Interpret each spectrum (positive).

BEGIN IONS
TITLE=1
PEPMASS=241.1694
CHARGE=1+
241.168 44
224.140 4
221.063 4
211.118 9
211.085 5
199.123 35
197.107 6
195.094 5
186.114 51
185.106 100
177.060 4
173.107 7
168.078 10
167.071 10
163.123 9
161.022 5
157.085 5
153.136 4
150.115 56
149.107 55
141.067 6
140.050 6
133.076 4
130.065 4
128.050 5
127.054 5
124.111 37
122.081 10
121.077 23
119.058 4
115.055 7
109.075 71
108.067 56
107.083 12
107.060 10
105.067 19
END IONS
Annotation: Ion formula probably C16H21N2+. Estimated probability 0.67. It comes off at 542 s.
Peak formulas, by exact mass: 107.060: C6H7N2+; 109.075: C6H9N2+; 124.111: C8H14N+; 127.054: C10H7+; 128.050: C9H6N+; 130.065: C9H8N+; 133.076: C8H9N2+; 140.050: C10H6N+; 149.107: C9H13N2+ (C7H8 lost); 163.123: C10H15N2+ (C6H6 lost); 173.107: C11H13N2+ (C5H8 lost); 185.106: C12H13N2+ (C4H8 lost); 197.107: C13H13N2+ (C3H8 lost); 199.123: C13H15N2+ (C3H6 lost); 241.168: C16H21N2+ precursor

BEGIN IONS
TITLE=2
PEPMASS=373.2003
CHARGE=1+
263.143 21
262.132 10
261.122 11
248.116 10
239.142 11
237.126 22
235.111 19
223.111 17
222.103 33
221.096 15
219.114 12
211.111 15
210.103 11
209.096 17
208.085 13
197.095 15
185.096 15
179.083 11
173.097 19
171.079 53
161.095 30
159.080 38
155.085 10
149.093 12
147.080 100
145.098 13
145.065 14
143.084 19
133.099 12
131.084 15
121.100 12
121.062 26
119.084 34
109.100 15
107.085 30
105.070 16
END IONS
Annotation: C22H29O5+; most likely C22H28O5 as [M+H]+. No structure assigned. Likely class: Steroids and steroid derivatives. Estimated probability 0.89. It comes off at 640 s.
Chance of each structure for C22H28O5 [M+H]+: meprednisone, CC1CC2C3CC=C4CC(=O)C=CC4(C)C3C(=O)CC2(C)C1(O)C(=O)CO (30%); CC1CC2C(C(=O)CC3(C)C2CCC3(O)C(=O)CO)C2(C)C=CC(=O)C=C12 (4%); CC12C=CC(=O)C=C1CCC1C2C(=O)CC2(C)C(O)(C(=O)CO)CCC12C (4%); not listed (62%)
Peak formulas, by exact mass: 105.070: C8H9+; 107.085: C8H11+; 109.100: C8H13+; 119.084: C9H11+; 121.100: C9H13+; 131.084: C10H11+; 143.084: C11H11+; 145.065: C10H9O+; 147.080: C10H11O+; 155.085: C12H11+; 159.080: C11H11O+; 161.095: C11H13O+; 171.079: C12H11O+; 173.097: C12H13O+; 185.096: C13H13O+; 197.095: C14H13O+; 209.096: C15H13O+; 211.111: C15H15O+; 223.111: C16H15O+; 237.126: C17H17O+; 239.142: C17H19O+; 263.143: C19H19O+

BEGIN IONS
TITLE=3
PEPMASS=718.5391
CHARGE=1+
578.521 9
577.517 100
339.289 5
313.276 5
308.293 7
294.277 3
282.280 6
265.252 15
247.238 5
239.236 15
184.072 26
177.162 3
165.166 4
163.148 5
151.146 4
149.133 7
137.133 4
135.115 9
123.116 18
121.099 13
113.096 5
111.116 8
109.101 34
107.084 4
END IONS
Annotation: Ion formula C39H77NO8P+; adduct and structure open. Likely class: Glycerophospholipids. Estimated probability 0.96. It comes off at 790 s.
Peak formulas, by exact mass: 109.101: C8H13+; 111.116: C8H15+; 113.096: C7H13O+; 121.099: C9H13+; 123.116: C9H15+; 135.115: C10H15+; 137.133: C10H17+; 149.133: C11H17+; 163.148: C12H19+; 184.072: C5H15NO4P+; 239.236: C16H31O+; 265.252: C18H33O+; 282.280: C18H36NO+; 308.293: C20H38NO+; 339.289: C21H39O3+; 577.517: C37H69O4+

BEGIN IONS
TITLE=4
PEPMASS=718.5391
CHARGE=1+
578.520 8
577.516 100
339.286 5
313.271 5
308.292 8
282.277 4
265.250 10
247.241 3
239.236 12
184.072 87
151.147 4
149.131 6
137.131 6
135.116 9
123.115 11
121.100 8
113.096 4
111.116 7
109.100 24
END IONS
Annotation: Ion formula C39H77NO8P+; adduct and structure open. Likely class: Glycerophospholipids. Estimated probability 1.00. It comes off at 1205 s.
Peak formulas, by exact mass: 109.100: C8H13+; 111.116: C8H15+; 121.100: C9H13+; 123.115: C9H15+; 135.116: C10H15+; 137.131: C10H17+; 149.131: C11H17+; 151.147: C11H19+; 184.072: C5H15NO4P+; 239.236: C16H31O+; 265.250: C18H33O+; 282.277: C18H36NO+; 308.292: C20H38NO+; 313.271: C19H37O3+; 339.286: C21H39O3+; 577.516: C37H69O4+

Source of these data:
Organism listed for the study: Environmental
Mass spectrometer: Agilent 6545 LC/Q-TOF
Medium: GAM medium
Treatment: Dexamethasone
Project: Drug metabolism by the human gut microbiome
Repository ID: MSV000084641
